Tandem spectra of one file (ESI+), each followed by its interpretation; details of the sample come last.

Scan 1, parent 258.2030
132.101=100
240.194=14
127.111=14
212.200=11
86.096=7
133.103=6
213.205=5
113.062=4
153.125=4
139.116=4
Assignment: Likely formula C14H27NO3 ([M+H]+, ion C14H28NO3+). Likely class: Carboxylic acids and derivatives. Retention 5.0 min.
Peaks: 86.096 C5H12N+ loss of C9H16O3; 127.111 C8H15O+ loss of C6H13NO2; 132.101 C6H14NO2+ loss of C8H14O; 212.200 C13H26NO+ loss of CH2O2

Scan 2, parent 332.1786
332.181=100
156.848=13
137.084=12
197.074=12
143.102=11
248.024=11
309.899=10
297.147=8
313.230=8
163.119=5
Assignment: No confident match or formula. Retention 5.3 min.

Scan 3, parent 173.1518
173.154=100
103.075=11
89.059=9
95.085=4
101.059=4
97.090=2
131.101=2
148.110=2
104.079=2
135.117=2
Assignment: Likely formula C10H20O2 ([M+H]+, ion C10H21O2+). Retention 5.5 min.
Peaks: 95.085 C7H11+ loss of C3H10O2; 101.059 C5H9O2+ loss of C5H12; 103.075 C5H11O2+ loss of C5H10; 173.154 C10H21O2+ precursor
Ranked candidates for C10H20O2 [M+H]+: Capric acid, CCCCCCCCCC(=O)O 39%; Methyl nonanoate, CCCCCCCCC(=O)OC 20%; Octyl acetate, CCCCCCCCOC(C)=O 13%; none of these 28%

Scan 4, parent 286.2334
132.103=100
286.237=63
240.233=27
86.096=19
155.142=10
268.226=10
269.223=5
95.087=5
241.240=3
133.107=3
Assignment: Likely formula C16H31NO3 ([M+H]+, ion C16H32NO3+). Likely class: Carboxylic acids and derivatives. Retention 5.7 min.
Peaks: 86.096 C5H12N+; 95.087 C7H11+ loss of C9H21NO3; 132.103 C6H14NO2+ loss of C10H18O; 155.142 C10H19O+ loss of C6H13NO2; 240.233 C15H30NO+ loss of CH2O2; 268.226 C16H30NO2+ loss of H2O; 286.237 C16H32NO3+ precursor

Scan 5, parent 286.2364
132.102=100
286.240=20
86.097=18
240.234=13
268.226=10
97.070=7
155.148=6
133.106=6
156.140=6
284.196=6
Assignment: Likely formula C16H31NO3 ([M+H]+, ion C16H32NO3+). Likely class: Carboxylic acids and derivatives. Retention 5.7 min.
Peaks: 86.097 C5H12N+; 132.102 C6H14NO2+ loss of C10H18O; 156.140 C9H18NO+ loss of C7H14O2; 240.234 C15H30NO+ loss of CH2O2; 268.226 C16H30NO2+ loss of H2O; 286.240 C16H32NO3+ precursor

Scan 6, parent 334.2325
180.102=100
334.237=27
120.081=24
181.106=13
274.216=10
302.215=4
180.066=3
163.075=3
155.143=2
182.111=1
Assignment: Likely formula C20H31NO3 ([M+H]+, ion C20H32NO3+). Likely class: Carboxylic acids and derivatives. Retention 6.3 min.
Peaks: 120.081 C8H10N+; 180.102 C10H14NO2+ loss of C10H18O; 274.216 C18H28NO+ loss of C2H4O2; 302.215 C19H28NO2+ loss of CH4O; 334.237 C20H32NO3+ precursor
Ranked candidates for C20H31NO3 [M+H]+: CCCCCCCCCC(=O)NC(Cc1ccccc1)C(=O)OC (in silico) 19%; none of these 81%

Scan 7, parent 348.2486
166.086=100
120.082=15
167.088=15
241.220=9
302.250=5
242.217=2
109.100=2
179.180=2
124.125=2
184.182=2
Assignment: The ion is C21H34NO3+. Likely class: Carboxylic acids and derivatives. Retention 6.4 min.
Peaks: 120.082 C8H10N+; 166.086 C9H12NO2+ loss of C12H22O; 302.250 C20H32NO+ loss of CH2O2

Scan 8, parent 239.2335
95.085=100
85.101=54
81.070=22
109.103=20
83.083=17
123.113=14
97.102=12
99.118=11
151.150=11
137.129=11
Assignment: The ion is C16H31O+. Likely class: Fatty Acyls. Retention 7.5 min.
Peaks: 81.070 C6H9+ loss of C10H22O; 85.101 C6H13+ loss of C10H18O; 95.085 C7H11+ loss of C9H20O; 97.102 C7H13+ loss of C9H18O; 99.118 C7H15+ loss of C9H16O; 109.103 C8H13+ loss of C8H18O; 151.150 C11H19+ loss of C5H12O

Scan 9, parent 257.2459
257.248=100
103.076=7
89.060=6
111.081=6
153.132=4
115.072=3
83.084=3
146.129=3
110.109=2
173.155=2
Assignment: Likely formula C16H32O2 ([M+H]+, ion C16H33O2+). Retention 7.6 min.
Peaks: 83.084 C6H11+ loss of C10H22O2; 103.076 C5H11O2+ loss of C11H22; 111.081 C7H11O+ loss of C9H22O; 173.155 C10H21O2+ loss of C6H12; 257.248 C16H33O2+ precursor
Ranked candidates for C16H32O2 [M+H]+: Palmitic acid, CCCCCCCCCCCCCCCC(=O)O 26%; Ethyl myristate, CCCCCCCCCCCCCC(=O)OCC 9%; none of these 65%

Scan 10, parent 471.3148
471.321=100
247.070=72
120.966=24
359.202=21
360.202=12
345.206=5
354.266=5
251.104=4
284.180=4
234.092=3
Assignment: Likely formula C24H49O5P ([M+Na]+, ion C24H49NaO5P+). Likely class: Organic phosphoric acids and derivatives. Retention 7.7 min.
Peaks: 247.070 C8H17NaO5P+; 471.321 C24H49NaO5P+ precursor
Ranked candidates for C24H49O5P [M+Na]+: bis(2-ethylhexyl) (2-ethyl-6-oxohexyl) phosphate, CCCCC(CC)COP(=O)(OCC(CC)CCCC)OCC(CC)CCCC=O 43%; CCCCC(CC)COP(=O)(OCC(CC)CCCC)OCC(CC)CCC(C)=O (in silico) 3%; none of these 54%

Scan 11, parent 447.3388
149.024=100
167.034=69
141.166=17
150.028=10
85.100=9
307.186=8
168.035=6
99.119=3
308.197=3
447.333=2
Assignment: Likely formula C28H46O4 ([M+H]+, ion C28H47O4+). Likely class: Benzene and substituted derivatives. Retention 8.9 min.
Peaks: 85.100 C6H13+; 149.024 C8H5O3+; 167.034 C8H7O4+
Ranked candidates for C28H46O4 [M+H]+: bis(3-ethyl-2-methylheptan-2-yl) benzene-1,2-dicarboxylate, CCCCC(CC)C(C)(C)OC(=O)c1ccccc1C(=O)OC(C)(C)C(CC)CCCC 7%; bis(2-propylheptyl) benzene-1,2-dicarboxylate, CCCCCC(CCC)COC(=O)c1ccccc1C(=O)OCC(CCC)CCCCC 6%; CC(CCC(=O)OC(C)(C)C)C1CCC2C3C(O)CC4CC(=O)CCC4(C)C3CCC12C 5%; none of these 82%

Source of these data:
Acquired on: maXis
Preparation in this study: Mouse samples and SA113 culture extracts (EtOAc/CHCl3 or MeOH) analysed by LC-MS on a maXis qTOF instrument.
This injection: extract: ethyl acetate/chloroform; run type: medium control; strain: SA113
Project: Staphylococcus aureus SA113 - Mice atopic dermatitis experiments
Accession: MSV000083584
